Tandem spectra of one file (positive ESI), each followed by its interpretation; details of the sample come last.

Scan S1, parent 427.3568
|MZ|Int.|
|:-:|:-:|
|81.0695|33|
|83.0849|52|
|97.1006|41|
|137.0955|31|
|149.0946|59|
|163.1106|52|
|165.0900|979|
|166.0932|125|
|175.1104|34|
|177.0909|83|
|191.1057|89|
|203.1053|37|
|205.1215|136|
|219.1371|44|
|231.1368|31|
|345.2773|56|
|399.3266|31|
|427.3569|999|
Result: Ion formula C29H47O2+; adduct and structure open. Class: Prenol lipids. Confidence 1.00. Retention 7.4 min.
Chance of each structure for C29H46O2 [M+H]+: 0.27 CC(C)=CCCC(C)=CCCC(C)CCCC1(C)CCc2c(C)c(O)c(C)c(C)c2O1 | 0.06 CC(C)=CCCC(C)=CCCC(C)=CCCC(C)CCc1c(C)c(O)c(C)c(C)c1O | 0.67 not listed
Fragment ions: 83.0849 = C6H11+ | 97.1006 = C7H13+ | 149.0946 = C10H13O+ | 163.1106 = C11H15O+ | 165.0900 = C10H13O2+ | 177.0909 = C11H13O2+ | 191.1057 = C12H15O2+ | 205.1215 = C13H17O2+ | 219.1371 = C14H19O2+ | 345.2773 = C23H37O2+ (loss of C6H10) | 427.3569 = C29H47O2+ (precursor)

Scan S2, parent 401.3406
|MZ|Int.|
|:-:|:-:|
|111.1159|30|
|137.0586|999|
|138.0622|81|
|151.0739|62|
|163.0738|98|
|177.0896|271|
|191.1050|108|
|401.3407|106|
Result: Ion formula C27H45O2+; adduct and structure open. Class: Prenol lipids. Confidence 0.99. Retention 7.5 min.
Chance of each structure for C27H44O2 [M+H]+: 0.30 CC(=CCCC1(C)CCc2cc(O)cc(C)c2O1)CCCC(C)CCCC(C)C | 0.70 not listed
Fragment ions: 137.0586 = C8H9O2+ | 151.0739 = C9H11O2+ | 163.0738 = C10H11O2+ | 177.0896 = C11H13O2+ | 191.1050 = C12H15O2+ | 401.3407 = C27H45O2+ (precursor)

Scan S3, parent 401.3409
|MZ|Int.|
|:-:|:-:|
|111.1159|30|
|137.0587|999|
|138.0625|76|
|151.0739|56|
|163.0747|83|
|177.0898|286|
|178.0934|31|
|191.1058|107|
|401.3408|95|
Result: Ion formula C27H45O2+; adduct and structure open. Class: Prenol lipids. Confidence 0.99. Retention 7.5 min.
Chance of each structure for C27H44O2 [M+H]+: 0.30 CC(=CCCC1(C)CCc2cc(O)cc(C)c2O1)CCCC(C)CCCC(C)C | 0.70 not listed
Fragment ions: 137.0587 = C8H9O2+ | 151.0739 = C9H11O2+ | 163.0747 = C10H11O2+ | 177.0898 = C11H13O2+ | 191.1058 = C12H15O2+ | 401.3408 = C27H45O2+ (precursor)

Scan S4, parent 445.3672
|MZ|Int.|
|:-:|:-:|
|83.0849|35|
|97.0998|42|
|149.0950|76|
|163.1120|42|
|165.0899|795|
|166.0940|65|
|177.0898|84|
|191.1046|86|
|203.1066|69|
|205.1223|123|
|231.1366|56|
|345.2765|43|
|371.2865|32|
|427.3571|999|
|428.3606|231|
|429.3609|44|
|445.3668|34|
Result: Ion formula C29H49O3+; adduct and structure open. Class: Prenol lipids. Confidence 1.00. Retention 7.4 min.
Fragment ions: 97.0998 = C7H13+ | 149.0950 = C10H13O+ | 163.1120 = C11H15O+ | 165.0899 = C10H13O2+ | 177.0898 = C11H13O2+ | 191.1046 = C12H15O2+ | 203.1066 = C13H15O2+ | 205.1223 = C13H17O2+ | 231.1366 = C15H19O2+ | 345.2765 = C23H37O2+ | 427.3571 = C29H47O2+ (loss of H2O) | 445.3668 = C29H49O3+ (precursor)

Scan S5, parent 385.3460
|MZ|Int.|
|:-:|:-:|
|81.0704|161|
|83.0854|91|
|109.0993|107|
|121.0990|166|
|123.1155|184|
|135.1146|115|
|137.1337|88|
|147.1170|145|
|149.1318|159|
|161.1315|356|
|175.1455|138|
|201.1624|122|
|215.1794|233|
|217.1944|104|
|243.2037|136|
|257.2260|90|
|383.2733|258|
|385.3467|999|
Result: Ion formula C27H45O+; adduct and structure open. Class: Steroids and steroid derivatives. Confidence 1.00. Retention 7.4 min.
Chance of each structure: 0.22 CC(CO)CCCC(C)C1CCC2C3=CC=C4CCCCC4(C)C3CCC21C as [M+H]+ | 0.16 26-hydroxycholesterol, CC(CO)CCCC(C)C1CCC2C3CC=C4CC(O)CCC4(C)C3CCC12C as [M+H-H2O]+ | 0.62 not listed
Fragment ions: 81.0704 = C6H9+ | 83.0854 = C6H11+ | 109.0993 = C8H13+ | 123.1155 = C9H15+ | 147.1170 = C11H15+ | 149.1318 = C11H17+ | 161.1315 = C12H17+ | 201.1624 = C15H21+ | 215.1794 = C16H23+ | 217.1944 = C16H25+ | 257.2260 = C19H29+ | 385.3467 = C27H45O+ (precursor)

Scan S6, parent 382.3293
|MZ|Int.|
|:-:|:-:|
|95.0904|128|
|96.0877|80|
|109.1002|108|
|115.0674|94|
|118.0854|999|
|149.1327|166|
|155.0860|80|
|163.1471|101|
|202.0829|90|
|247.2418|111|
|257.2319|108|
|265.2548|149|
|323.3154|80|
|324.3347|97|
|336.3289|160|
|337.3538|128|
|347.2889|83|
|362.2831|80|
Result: Ion C23H44NO3+, likely [M+H]+ of C23H43NO3; structure open. Class: Carboxylic acids and derivatives. Confidence 0.98. Retention 7.5 min.
Fragment ions: 109.1002 = C8H13+ | 118.0854 = C5H12NO2+ | 149.1327 = C11H17+ | 155.0860 = C12H11+ | 163.1471 = C12H19+ | 247.2418 = C18H31+

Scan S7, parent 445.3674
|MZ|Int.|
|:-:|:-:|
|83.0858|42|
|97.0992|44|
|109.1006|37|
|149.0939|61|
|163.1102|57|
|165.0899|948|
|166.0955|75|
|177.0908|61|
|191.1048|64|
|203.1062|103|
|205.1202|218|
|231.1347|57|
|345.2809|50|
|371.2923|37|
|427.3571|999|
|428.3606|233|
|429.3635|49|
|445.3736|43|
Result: Ion formula C29H49O3+; adduct and structure open. Class: Prenol lipids. Confidence 1.00. Retention 7.4 min.
Fragment ions: 83.0858 = C6H11+ | 149.0939 = C10H13O+ | 163.1102 = C11H15O+ | 165.0899 = C10H13O2+ | 177.0908 = C11H13O2+ | 191.1048 = C12H15O2+ | 203.1062 = C13H15O2+ | 205.1202 = C13H17O2+ | 231.1347 = C15H19O2+ | 427.3571 = C29H47O2+ (loss of H2O)

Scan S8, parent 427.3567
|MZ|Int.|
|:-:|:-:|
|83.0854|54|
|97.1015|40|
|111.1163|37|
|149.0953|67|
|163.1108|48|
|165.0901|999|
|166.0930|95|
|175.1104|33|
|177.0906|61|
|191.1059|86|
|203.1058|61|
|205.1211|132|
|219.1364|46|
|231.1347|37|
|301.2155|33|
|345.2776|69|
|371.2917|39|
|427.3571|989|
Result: Ion formula C29H47O2+; adduct and structure open. Class: Prenol lipids. Confidence 1.00. Retention 7.4 min.
Fragment ions: 83.0854 = C6H11+ | 97.1015 = C7H13+ | 149.0953 = C10H13O+ | 163.1108 = C11H15O+ | 165.0901 = C10H13O2+ | 177.0906 = C11H13O2+ | 191.1059 = C12H15O2+ | 203.1058 = C13H15O2+ | 205.1211 = C13H17O2+ | 219.1364 = C14H19O2+ | 345.2776 = C23H37O2+ (loss of C6H10) | 427.3571 = C29H47O2+ (precursor)

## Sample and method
Organism or sample type: Homo sapiens
MS platform: maXis
Study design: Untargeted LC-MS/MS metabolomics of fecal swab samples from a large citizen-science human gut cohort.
Material: feces
Extract: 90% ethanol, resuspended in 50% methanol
Clinical group: unhealthy (not otherwise specified)
Dataset: AmericanGut3K dataset
Keywords: Fecal
